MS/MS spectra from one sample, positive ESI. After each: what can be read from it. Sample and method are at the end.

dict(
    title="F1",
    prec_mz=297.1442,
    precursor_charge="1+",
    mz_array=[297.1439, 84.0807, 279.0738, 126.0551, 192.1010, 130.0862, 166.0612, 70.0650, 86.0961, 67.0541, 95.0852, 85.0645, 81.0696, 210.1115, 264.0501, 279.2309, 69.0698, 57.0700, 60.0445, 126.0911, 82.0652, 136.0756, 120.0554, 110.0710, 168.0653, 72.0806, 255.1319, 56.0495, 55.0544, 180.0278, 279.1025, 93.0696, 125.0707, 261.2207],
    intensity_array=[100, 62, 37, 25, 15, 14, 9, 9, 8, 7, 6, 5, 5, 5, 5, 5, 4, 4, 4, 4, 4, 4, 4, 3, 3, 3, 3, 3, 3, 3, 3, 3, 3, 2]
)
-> Ion C14H21N2O5+, likely [M+H]+ of C14H20N2O5; structure open. Likely class: Carboxylic acids and derivatives. Estimated probability 0.93. RT = 80 s.
Annotated peaks: 297.1439: C14H21N2O5+ (precursor) | 210.1115: C11H16NO3+ | 192.1010: C11H14NO2+ | 168.0653: C8H10NO3+ | 136.0756: C8H10NO+ | 130.0862: C6H12NO2+ | 126.0911: C7H12NO+ | 126.0551: C6H8NO2+ | 125.0707: C6H9N2O+ | 95.0852: C7H11+ | 93.0696: C7H9+ | 86.0961: C5H12N+ | 85.0645: C5H9O+ | 84.0807: C5H10N+ | 82.0652: C5H8N+ | 81.0696: C6H9+ | 72.0806: C4H10N+ | 70.0650: C4H8N+ | 69.0698: C5H9+ | 67.0541: C5H7+ | 60.0445: C2H6NO+ | 57.0700: C4H9+ | 56.0495: C3H6N+ | 55.0544: C4H7+
Possible structures for C14H20N2O5 [M+H]+ (probability): CC(=O)NC(CCCCn1ccc(=O)c(O)c1C)C(=O)O (in silico), p=10% | CC(=O)NC(CCCCn1cc(O)c(=O)cc1C)C(=O)O (in silico), p=7% | something else, p=83%

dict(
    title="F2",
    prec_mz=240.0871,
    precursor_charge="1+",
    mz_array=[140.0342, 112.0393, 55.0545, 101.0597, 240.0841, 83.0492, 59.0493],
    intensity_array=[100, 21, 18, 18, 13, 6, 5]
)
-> Ion C11H14NO5+, likely [M+H]+ of C11H13NO5; structure open. Likely class: Pyridines and derivatives. Estimated probability 0.95. RT = 79 s.
Annotated peaks: 240.0841: C11H14NO5+ (precursor) | 140.0342: C6H6NO3+ | 112.0393: C5H6NO2+ | 101.0597: C5H9O2+ | 83.0492: C5H7O+ | 59.0493: C3H7O+ | 55.0545: C4H7+

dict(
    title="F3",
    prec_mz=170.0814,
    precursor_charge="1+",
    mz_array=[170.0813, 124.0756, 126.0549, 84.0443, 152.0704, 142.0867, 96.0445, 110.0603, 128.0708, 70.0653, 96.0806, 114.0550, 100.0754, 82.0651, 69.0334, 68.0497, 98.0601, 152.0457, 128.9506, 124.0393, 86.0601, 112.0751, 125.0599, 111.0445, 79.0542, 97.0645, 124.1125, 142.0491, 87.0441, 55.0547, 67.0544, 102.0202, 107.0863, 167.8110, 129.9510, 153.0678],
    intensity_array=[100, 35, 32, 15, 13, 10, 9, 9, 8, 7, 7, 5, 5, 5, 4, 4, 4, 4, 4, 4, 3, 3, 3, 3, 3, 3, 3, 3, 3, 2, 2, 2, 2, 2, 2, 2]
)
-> Composition C8H12NO3+; not identified further. Estimated probability 1.00. RT = 82 s.
Annotated peaks: 170.0813: C8H12NO3+ (precursor) | 152.0704: C8H10NO2+ | 142.0867: C7H12NO2+ | 142.0491: C6H8NO3+ | 128.0708: C6H10NO2+ | 126.0549: C6H8NO2+ | 125.0599: C7H9O2+ | 124.0756: C7H10NO+ | 124.0393: C6H6NO2+ | 114.0550: C5H8NO2+ | 112.0751: C6H10NO+ | 111.0445: C6H7O2+ | 110.0603: C6H8NO+ | 100.0754: C5H10NO+ | 98.0601: C5H8NO+ | 97.0645: C6H9O+ | 96.0806: C6H10N+ | 96.0445: C5H6NO+ | 87.0441: C4H7O2+ | 86.0601: C4H8NO+ | 84.0443: C4H6NO+ | 82.0651: C5H8N+ | 79.0542: C6H7+ | 70.0653: C4H8N+ | 69.0334: C4H5O+ | 68.0497: C4H6N+ | 67.0544: C5H7+ | 55.0547: C4H7+

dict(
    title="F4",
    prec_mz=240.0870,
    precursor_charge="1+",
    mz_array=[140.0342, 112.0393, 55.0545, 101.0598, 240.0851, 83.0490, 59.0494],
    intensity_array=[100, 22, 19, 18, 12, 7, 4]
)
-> Ion C11H14NO5+, likely [M+H]+ of C11H13NO5; structure open. Likely class: Pyridines and derivatives. Estimated probability 0.95. RT = 82 s.
Annotated peaks: 240.0851: C11H14NO5+ (precursor) | 140.0342: C6H6NO3+ | 112.0393: C5H6NO2+ | 101.0598: C5H9O2+ | 83.0490: C5H7O+ | 59.0494: C3H7O+ | 55.0545: C4H7+

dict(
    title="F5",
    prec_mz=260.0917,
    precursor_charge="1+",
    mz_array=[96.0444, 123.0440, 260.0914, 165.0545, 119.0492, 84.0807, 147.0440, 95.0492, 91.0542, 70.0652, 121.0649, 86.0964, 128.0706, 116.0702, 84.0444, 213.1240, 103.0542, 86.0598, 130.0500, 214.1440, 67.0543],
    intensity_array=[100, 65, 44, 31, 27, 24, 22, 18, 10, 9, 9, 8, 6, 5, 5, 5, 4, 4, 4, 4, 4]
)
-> Ion C14H14NO4+, likely [M]+ of C14H14NO4; structure open. Estimated probability 0.91. RT = 81 s.
Annotated peaks: 260.0914: C14H14NO4+ (precursor) | 165.0545: C9H9O3+ | 147.0440: C9H7O2+ | 130.0500: C5H8NO3+ | 128.0706: C6H10NO2+ | 123.0440: C7H7O2+ | 121.0649: C8H9O+ | 119.0492: C8H7O+ | 103.0542: C8H7+ | 96.0444: C5H6NO+ | 95.0492: C6H7O+ | 91.0542: C7H7+ | 86.0598: C4H8NO+ | 84.0444: C4H6NO+ | 70.0652: C4H8N+ | 67.0543: C5H7+
Possible structures for C14H14NO4 [M]+ (probability): O=C(O)C(Cc1ccc(O)cc1)[n+]1cccc(O)c1 (in silico), p=22% | something else, p=78%

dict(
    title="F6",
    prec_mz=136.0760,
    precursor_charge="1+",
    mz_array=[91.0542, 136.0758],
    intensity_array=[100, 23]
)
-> Composition C8H10NO+; not identified further. Likely class: Benzene and substituted derivatives. Estimated probability 1.00. RT = 77 s.
Annotated peaks: 136.0758: C8H10NO+ (precursor) | 91.0542: C7H7+

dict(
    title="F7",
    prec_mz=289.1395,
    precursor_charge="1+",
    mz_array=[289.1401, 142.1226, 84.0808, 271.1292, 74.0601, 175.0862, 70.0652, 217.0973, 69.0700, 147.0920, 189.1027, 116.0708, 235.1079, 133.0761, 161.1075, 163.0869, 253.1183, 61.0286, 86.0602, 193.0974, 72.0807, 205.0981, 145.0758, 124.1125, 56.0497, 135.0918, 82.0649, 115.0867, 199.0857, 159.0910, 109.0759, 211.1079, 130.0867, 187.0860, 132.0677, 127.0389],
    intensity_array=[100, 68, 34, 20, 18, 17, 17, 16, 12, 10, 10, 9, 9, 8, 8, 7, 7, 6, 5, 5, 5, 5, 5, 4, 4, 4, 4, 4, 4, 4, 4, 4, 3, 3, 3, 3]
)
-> Ion C12H21N2O6+, likely [M+H]+ of C12H20N2O6; structure open. Likely class: Diazines. Estimated probability 0.98. RT = 78 s.
Annotated peaks: 289.1401: C12H21N2O6+ (precursor) | 271.1292: C12H19N2O5+ | 253.1183: C12H17N2O4+ | 235.1079: C12H15N2O3+ | 217.0973: C12H13N2O2+ | 211.1079: C10H15N2O3+ | 205.0981: C11H13N2O2+ | 199.0857: C12H11N2O+ | 193.0974: C10H13N2O2+ | 189.1027: C11H13N2O+ | 187.0860: C11H11N2O+ | 175.0862: C10H11N2O+ | 163.0869: C9H11N2O+ | 161.1075: C10H13N2+ | 159.0910: C10H11N2+ | 147.0920: C9H11N2+ | 145.0758: C9H9N2+ | 142.1226: C8H16NO+ | 135.0918: C8H11N2+ | 133.0761: C8H9N2+ | 130.0867: C6H12NO2+ | 127.0389: C6H7O3+ | 124.1125: C8H14N+ | 116.0708: C5H10NO2+ | 115.0867: C5H11N2O+ | 109.0759: C6H9N2+ | 86.0602: C4H8NO+ | 84.0808: C5H10N+ | 82.0649: C5H8N+ | 74.0601: C3H8NO+ | 72.0807: C4H10N+ | 70.0652: C4H8N+ | 69.0700: C5H9+ | 61.0286: C2H5O2+ | 56.0497: C3H6N+

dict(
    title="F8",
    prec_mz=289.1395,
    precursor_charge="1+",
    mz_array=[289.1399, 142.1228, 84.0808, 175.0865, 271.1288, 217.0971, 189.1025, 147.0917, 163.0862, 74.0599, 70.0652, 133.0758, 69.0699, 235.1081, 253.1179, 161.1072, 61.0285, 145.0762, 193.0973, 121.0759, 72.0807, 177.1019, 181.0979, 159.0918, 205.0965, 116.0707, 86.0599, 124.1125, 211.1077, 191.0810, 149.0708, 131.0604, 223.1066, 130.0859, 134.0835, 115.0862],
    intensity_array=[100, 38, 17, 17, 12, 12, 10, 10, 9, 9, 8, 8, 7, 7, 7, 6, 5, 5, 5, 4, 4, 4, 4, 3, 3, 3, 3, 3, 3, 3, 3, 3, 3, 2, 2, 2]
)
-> Ion C12H21N2O6+, likely [M+H]+ of C12H20N2O6; structure open. Likely class: Diazines. Estimated probability 0.98. RT = 82 s.
Annotated peaks: 289.1399: C12H21N2O6+ (precursor) | 271.1288: C12H19N2O5+ | 253.1179: C12H17N2O4+ | 235.1081: C12H15N2O3+ | 223.1066: C11H15N2O3+ | 217.0971: C12H13N2O2+ | 211.1077: C10H15N2O3+ | 205.0965: C11H13N2O2+ | 193.0973: C10H13N2O2+ | 191.0810: C10H11N2O2+ | 189.1025: C11H13N2O+ | 181.0979: C9H13N2O2+ | 177.1019: C10H13N2O+ | 175.0865: C10H11N2O+ | 163.0862: C9H11N2O+ | 161.1072: C10H13N2+ | 159.0918: C10H11N2+ | 149.0708: C8H9N2O+ | 147.0917: C9H11N2+ | 145.0762: C9H9N2+ | 142.1228: C8H16NO+ | 133.0758: C8H9N2+ | 131.0604: C8H7N2+ | 130.0859: C6H12NO2+ | 124.1125: C8H14N+ | 121.0759: C7H9N2+ | 116.0707: C5H10NO2+ | 115.0862: C5H11N2O+ | 86.0599: C4H8NO+ | 84.0808: C5H10N+ | 74.0599: C3H8NO+ | 72.0807: C4H10N+ | 70.0652: C4H8N+ | 69.0699: C5H9+ | 61.0285: C2H5O2+

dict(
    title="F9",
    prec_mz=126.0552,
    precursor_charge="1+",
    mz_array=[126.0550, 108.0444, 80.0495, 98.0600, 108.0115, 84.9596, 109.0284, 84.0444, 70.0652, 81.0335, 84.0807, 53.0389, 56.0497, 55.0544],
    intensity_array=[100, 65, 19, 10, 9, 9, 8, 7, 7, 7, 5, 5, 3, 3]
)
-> Composition C6H8NO2+; not identified further. May be an in-source fragment. Estimated probability 1.00. RT = 80 s.
Annotated peaks: 126.0550: C6H8NO2+ (precursor) | 109.0284: C6H5O2+ | 108.0444: C6H6NO+ | 98.0600: C5H8NO+ | 84.0444: C4H6NO+ | 81.0335: C5H5O+ | 80.0495: C5H6N+ | 70.0652: C4H8N+ | 56.0497: C3H6N+ | 55.0544: C4H7+ | 53.0389: C4H5+

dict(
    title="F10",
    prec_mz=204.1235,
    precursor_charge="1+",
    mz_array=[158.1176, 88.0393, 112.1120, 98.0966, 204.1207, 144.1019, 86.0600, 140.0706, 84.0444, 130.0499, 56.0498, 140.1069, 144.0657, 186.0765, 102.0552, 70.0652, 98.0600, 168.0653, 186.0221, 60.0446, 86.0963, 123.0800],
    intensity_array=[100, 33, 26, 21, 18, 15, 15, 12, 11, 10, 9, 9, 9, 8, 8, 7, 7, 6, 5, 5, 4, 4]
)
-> Composition C9H18NO4+; not identified further. Likely class: Carboxylic acids and derivatives. Estimated probability 1.00. RT = 76 s.
Annotated peaks: 204.1207: C9H18NO4+ (precursor) | 158.1176: C8H16NO2+ | 144.1019: C7H14NO2+ | 144.0657: C6H10NO3+ | 140.1069: C8H14NO+ | 140.0706: C7H10NO2+ | 130.0499: C5H8NO3+ | 123.0800: C8H11O+ | 112.1120: C7H14N+ | 102.0552: C4H8NO2+ | 98.0966: C6H12N+ | 98.0600: C5H8NO+ | 88.0393: C3H6NO2+ | 86.0963: C5H12N+ | 86.0600: C4H8NO+ | 84.0444: C4H6NO+ | 70.0652: C4H8N+ | 60.0446: C2H6NO+ | 56.0498: C3H6N+

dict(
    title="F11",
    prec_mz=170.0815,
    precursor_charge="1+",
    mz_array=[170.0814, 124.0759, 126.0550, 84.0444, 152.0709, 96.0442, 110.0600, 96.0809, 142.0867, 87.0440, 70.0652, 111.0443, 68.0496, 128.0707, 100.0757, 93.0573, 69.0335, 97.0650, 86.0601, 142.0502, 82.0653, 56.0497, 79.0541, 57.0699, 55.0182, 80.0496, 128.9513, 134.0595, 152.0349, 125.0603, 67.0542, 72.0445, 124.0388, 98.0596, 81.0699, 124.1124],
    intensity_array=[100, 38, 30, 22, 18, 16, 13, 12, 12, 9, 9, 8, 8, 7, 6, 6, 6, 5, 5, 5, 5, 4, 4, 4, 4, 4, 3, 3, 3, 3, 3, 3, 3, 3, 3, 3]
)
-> Composition C8H12NO3+; not identified further. Estimated probability 1.00. RT = 78 s.
Annotated peaks: 170.0814: C8H12NO3+ (precursor) | 152.0709: C8H10NO2+ | 142.0867: C7H12NO2+ | 142.0502: C6H8NO3+ | 134.0595: C8H8NO+ | 128.0707: C6H10NO2+ | 126.0550: C6H8NO2+ | 125.0603: C7H9O2+ | 124.0759: C7H10NO+ | 124.0388: C6H6NO2+ | 111.0443: C6H7O2+ | 110.0600: C6H8NO+ | 100.0757: C5H10NO+ | 98.0596: C5H8NO+ | 97.0650: C6H9O+ | 96.0809: C6H10N+ | 96.0442: C5H6NO+ | 93.0573: C6H7N+• | 87.0440: C4H7O2+ | 86.0601: C4H8NO+ | 84.0444: C4H6NO+ | 82.0653: C5H8N+ | 81.0699: C6H9+ | 80.0496: C5H6N+ | 79.0541: C6H7+ | 72.0445: C3H6NO+ | 70.0652: C4H8N+ | 69.0335: C4H5O+ | 68.0496: C4H6N+ | 67.0542: C5H7+ | 57.0699: C4H9+ | 56.0497: C3H6N+ | 55.0182: C3H3O+

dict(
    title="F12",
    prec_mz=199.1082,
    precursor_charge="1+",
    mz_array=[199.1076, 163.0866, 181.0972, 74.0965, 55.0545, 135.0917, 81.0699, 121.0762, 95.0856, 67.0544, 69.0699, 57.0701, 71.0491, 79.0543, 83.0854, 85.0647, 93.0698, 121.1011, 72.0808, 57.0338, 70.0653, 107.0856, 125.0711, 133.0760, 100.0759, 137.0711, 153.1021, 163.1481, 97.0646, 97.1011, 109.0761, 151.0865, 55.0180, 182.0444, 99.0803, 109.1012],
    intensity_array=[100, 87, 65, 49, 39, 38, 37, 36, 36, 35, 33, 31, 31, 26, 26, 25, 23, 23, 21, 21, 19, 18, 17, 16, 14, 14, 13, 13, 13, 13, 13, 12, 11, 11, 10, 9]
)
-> Ion C9H15N2O3+, likely [M+H]+ of C9H14N2O3; structure open. Estimated probability 0.92. RT = 76 s.
Annotated peaks: 199.1076: C9H15N2O3+ (precursor) | 181.0972: C9H13N2O2+ | 163.0866: C9H11N2O+ | 153.1021: C8H13N2O+ | 151.0865: C8H11N2O+ | 137.0711: C7H9N2O+ | 135.0917: C8H11N2+ | 133.0760: C8H9N2+ | 125.0711: C6H9N2O+ | 121.0762: C7H9N2+ | 109.1012: C8H13+ | 109.0761: C6H9N2+ | 107.0856: C8H11+ | 100.0759: C5H10NO+ | 99.0803: C6H11O+ | 97.1011: C7H13+ | 97.0646: C6H9O+ | 95.0856: C7H11+ | 93.0698: C7H9+ | 85.0647: C5H9O+ | 83.0854: C6H11+ | 81.0699: C6H9+ | 79.0543: C6H7+ | 74.0965: C4H12N+ | 72.0808: C4H10N+ | 71.0491: C4H7O+ | 70.0653: C4H8N+ | 69.0699: C5H9+ | 67.0544: C5H7+ | 57.0701: C4H9+ | 57.0338: C3H5O+ | 55.0545: C4H7+ | 55.0180: C3H3O+
Possible structures for C9H14N2O3 [M+H]+ (probability): 2-Methyl-3-(2',3',4'-trihydroxybutyl)pyrazine, Cc1nccnc1CC(O)C(O)CO, p=15% | something else, p=85%

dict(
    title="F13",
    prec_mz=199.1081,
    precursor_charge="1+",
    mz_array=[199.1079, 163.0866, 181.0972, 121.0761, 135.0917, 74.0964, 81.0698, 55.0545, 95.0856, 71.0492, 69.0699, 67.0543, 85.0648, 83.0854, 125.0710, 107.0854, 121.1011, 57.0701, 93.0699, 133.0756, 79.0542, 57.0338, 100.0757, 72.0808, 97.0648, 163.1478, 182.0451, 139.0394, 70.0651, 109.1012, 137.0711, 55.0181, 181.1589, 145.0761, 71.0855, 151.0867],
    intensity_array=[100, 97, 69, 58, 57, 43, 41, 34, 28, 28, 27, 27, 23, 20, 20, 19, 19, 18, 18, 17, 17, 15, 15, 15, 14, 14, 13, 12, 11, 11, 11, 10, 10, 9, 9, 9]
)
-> Ion C9H15N2O3+, likely [M+H]+ of C9H14N2O3; structure open. Estimated probability 0.92. RT = 80 s.
Annotated peaks: 199.1079: C9H15N2O3+ (precursor) | 181.0972: C9H13N2O2+ | 163.0866: C9H11N2O+ | 151.0867: C8H11N2O+ | 145.0761: C9H9N2+ | 139.0394: C7H7O3+ | 137.0711: C7H9N2O+ | 135.0917: C8H11N2+ | 133.0756: C8H9N2+ | 125.0710: C6H9N2O+ | 121.0761: C7H9N2+ | 109.1012: C8H13+ | 107.0854: C8H11+ | 100.0757: C5H10NO+ | 97.0648: C6H9O+ | 95.0856: C7H11+ | 93.0699: C7H9+ | 85.0648: C5H9O+ | 83.0854: C6H11+ | 81.0698: C6H9+ | 79.0542: C6H7+ | 74.0964: C4H12N+ | 72.0808: C4H10N+ | 71.0855: C5H11+ | 71.0492: C4H7O+ | 70.0651: C4H8N+ | 69.0699: C5H9+ | 67.0543: C5H7+ | 57.0701: C4H9+ | 57.0338: C3H5O+ | 55.0545: C4H7+ | 55.0181: C3H3O+
Possible structures for C9H14N2O3 [M+H]+ (probability): 2-Methyl-3-(2',3',4'-trihydroxybutyl)pyrazine, Cc1nccnc1CC(O)C(O)CO, p=28% | 4-(6-methylpyrazin-2-yl)butane-1,2,3-triol, Cc1cncc(CC(O)C(O)CO)n1, p=12% | something else, p=60%

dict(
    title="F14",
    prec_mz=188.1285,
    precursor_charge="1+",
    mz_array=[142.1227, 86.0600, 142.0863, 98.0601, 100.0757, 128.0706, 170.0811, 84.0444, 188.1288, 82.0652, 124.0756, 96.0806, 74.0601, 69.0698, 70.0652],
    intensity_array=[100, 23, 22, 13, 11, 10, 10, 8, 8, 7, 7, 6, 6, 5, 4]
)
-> Ion C9H18NO3+, likely [M+H]+ of C9H17NO3; structure open. Likely class: Carboxylic acids and derivatives. Estimated probability 0.97. RT = 79 s.
Annotated peaks: 188.1288: C9H18NO3+ (precursor) | 142.1227: C8H16NO+ | 142.0863: C7H12NO2+ | 128.0706: C6H10NO2+ | 124.0756: C7H10NO+ | 100.0757: C5H10NO+ | 98.0601: C5H8NO+ | 96.0806: C6H10N+ | 86.0600: C4H8NO+ | 84.0444: C4H6NO+ | 82.0652: C5H8N+ | 74.0601: C3H8NO+ | 70.0652: C4H8N+ | 69.0698: C5H9+
Possible structures for C9H17NO3 [M+H]+ (probability): 4-methyl-2-(2-oxopropylamino)pentanoic acid, CC(=O)CNC(CC(C)C)C(=O)O, p=20% | 3-methyl-2-(2-oxopropylamino)pentanoic acid, CCC(C)C(NCC(C)=O)C(=O)O, p=5% | something else, p=75%

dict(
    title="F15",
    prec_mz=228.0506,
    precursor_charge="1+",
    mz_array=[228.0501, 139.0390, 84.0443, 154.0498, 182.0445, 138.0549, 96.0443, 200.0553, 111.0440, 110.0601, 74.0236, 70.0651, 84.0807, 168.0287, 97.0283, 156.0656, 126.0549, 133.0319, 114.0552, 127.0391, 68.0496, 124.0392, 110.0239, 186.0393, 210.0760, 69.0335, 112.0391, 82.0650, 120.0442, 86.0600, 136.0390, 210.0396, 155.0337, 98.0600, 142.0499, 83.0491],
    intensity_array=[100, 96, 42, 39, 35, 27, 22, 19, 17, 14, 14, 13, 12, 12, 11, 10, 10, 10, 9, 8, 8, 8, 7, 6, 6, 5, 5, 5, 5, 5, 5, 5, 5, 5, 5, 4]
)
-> Tentative composition C9H10NO6+. Estimated probability 0.76. RT = 79 s.
Annotated peaks: 228.0501: C9H10NO6+ (precursor) | 210.0396: C9H8NO5+ | 200.0553: C8H10NO5+ | 186.0393: C7H8NO5+ | 182.0445: C8H8NO4+ | 168.0287: C7H6NO4+ | 156.0656: C7H10NO3+ | 155.0337: C7H7O4+ | 154.0498: C7H8NO3+ | 142.0499: C6H8NO3+ | 139.0390: C7H7O3+ | 138.0549: C7H8NO2+ | 136.0390: C7H6NO2+ | 127.0391: C6H7O3+ | 126.0549: C6H8NO2+ | 124.0392: C6H6NO2+ | 120.0442: C7H6NO+ | 114.0552: C5H8NO2+ | 112.0391: C5H6NO2+ | 111.0440: C6H7O2+ | 110.0601: C6H8NO+ | 110.0239: C5H4NO2+ | 98.0600: C5H8NO+ | 97.0283: C5H5O2+ | 96.0443: C5H6NO+ | 84.0443: C4H6NO+ | 83.0491: C5H7O+ | 82.0650: C5H8N+ | 74.0236: C2H4NO2+ | 69.0335: C4H5O+ | 68.0496: C4H6N+

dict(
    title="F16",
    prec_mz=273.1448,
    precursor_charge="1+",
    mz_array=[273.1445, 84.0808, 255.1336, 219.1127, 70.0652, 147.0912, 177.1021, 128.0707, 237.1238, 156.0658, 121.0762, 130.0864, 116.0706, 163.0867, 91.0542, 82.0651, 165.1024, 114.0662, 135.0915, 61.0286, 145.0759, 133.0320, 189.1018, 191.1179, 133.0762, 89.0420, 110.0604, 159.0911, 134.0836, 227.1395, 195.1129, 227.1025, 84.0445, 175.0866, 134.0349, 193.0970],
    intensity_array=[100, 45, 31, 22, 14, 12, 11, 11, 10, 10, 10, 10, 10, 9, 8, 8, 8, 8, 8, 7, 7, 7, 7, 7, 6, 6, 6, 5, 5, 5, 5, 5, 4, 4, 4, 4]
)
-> Ion C12H21N2O5+, likely [M+H]+ of C12H20N2O5; structure open. Likely class: Diazines. Estimated probability 0.98. RT = 79 s.
Annotated peaks: 273.1445: C12H21N2O5+ (precursor) | 255.1336: C12H19N2O4+ | 237.1238: C12H17N2O3+ | 227.1395: C11H19N2O3+ | 227.1025: C10H15N2O4+ | 219.1127: C12H15N2O2+ | 195.1129: C10H15N2O2+ | 193.0970: C10H13N2O2+ | 191.1179: C11H15N2O+ | 189.1018: C11H13N2O+ | 177.1021: C10H13N2O+ | 175.0866: C10H11N2O+ | 165.1024: C9H13N2O+ | 163.0867: C9H11N2O+ | 159.0911: C10H11N2+ | 156.0658: C7H10NO3+ | 147.0912: C9H11N2+ | 145.0759: C9H9N2+ | 135.0915: C8H11N2+ | 134.0836: C8H10N2+• | 133.0762: C8H9N2+ | 130.0864: C6H12NO2+ | 128.0707: C6H10NO2+ | 121.0762: C7H9N2+ | 116.0706: C5H10NO2+ | 110.0604: C6H8NO+ | 91.0542: C7H7+ | 84.0808: C5H10N+ | 84.0445: C4H6NO+ | 82.0651: C5H8N+ | 70.0652: C4H8N+ | 61.0286: C2H5O2+
Possible structures for C12H20N2O5 [M+H]+ (probability): 4-[5-(3,4-dihydroxybutyl)pyrazin-2-yl]butane-1,2,3-triol, OCC(O)CCc1cnc(CC(O)C(O)CO)cn1, p=26% | something else, p=74%

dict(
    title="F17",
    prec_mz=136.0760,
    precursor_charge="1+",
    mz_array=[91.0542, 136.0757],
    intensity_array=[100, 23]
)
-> Composition C8H10NO+; not identified further. Likely class: Benzene and substituted derivatives. Estimated probability 1.00. RT = 81 s.
Annotated peaks: 136.0757: C8H10NO+ (precursor) | 91.0542: C7H7+

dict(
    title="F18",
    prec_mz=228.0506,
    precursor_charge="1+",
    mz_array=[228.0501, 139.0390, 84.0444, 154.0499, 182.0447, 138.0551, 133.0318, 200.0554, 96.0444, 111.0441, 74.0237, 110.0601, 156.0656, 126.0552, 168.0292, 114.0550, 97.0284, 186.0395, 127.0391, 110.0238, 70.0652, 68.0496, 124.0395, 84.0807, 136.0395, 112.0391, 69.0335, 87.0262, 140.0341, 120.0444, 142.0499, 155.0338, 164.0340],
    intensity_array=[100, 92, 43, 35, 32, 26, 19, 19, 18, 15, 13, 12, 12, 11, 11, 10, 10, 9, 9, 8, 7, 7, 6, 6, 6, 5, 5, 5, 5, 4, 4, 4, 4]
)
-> Tentative composition C9H10NO6+. Estimated probability 0.76. RT = 83 s.
Annotated peaks: 228.0501: C9H10NO6+ (precursor) | 200.0554: C8H10NO5+ | 186.0395: C7H8NO5+ | 182.0447: C8H8NO4+ | 168.0292: C7H6NO4+ | 164.0340: C8H6NO3+ | 156.0656: C7H10NO3+ | 155.0338: C7H7O4+ | 154.0499: C7H8NO3+ | 142.0499: C6H8NO3+ | 140.0341: C6H6NO3+ | 139.0390: C7H7O3+ | 138.0551: C7H8NO2+ | 136.0395: C7H6NO2+ | 127.0391: C6H7O3+ | 126.0552: C6H8NO2+ | 124.0395: C6H6NO2+ | 120.0444: C7H6NO+ | 114.0550: C5H8NO2+ | 112.0391: C5H6NO2+ | 111.0441: C6H7O2+ | 110.0601: C6H8NO+ | 110.0238: C5H4NO2+ | 97.0284: C5H5O2+ | 96.0444: C5H6NO+ | 84.0444: C4H6NO+ | 74.0237: C2H4NO2+ | 69.0335: C4H5O+ | 68.0496: C4H6N+

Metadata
Organism: Mus musculus
MS platform: Q Exactive
Strain: C57BL/6J
Material: feces
Method: Q Exactive
Study: Hyperglycemic Gut Antibiotic Resilience
Tags: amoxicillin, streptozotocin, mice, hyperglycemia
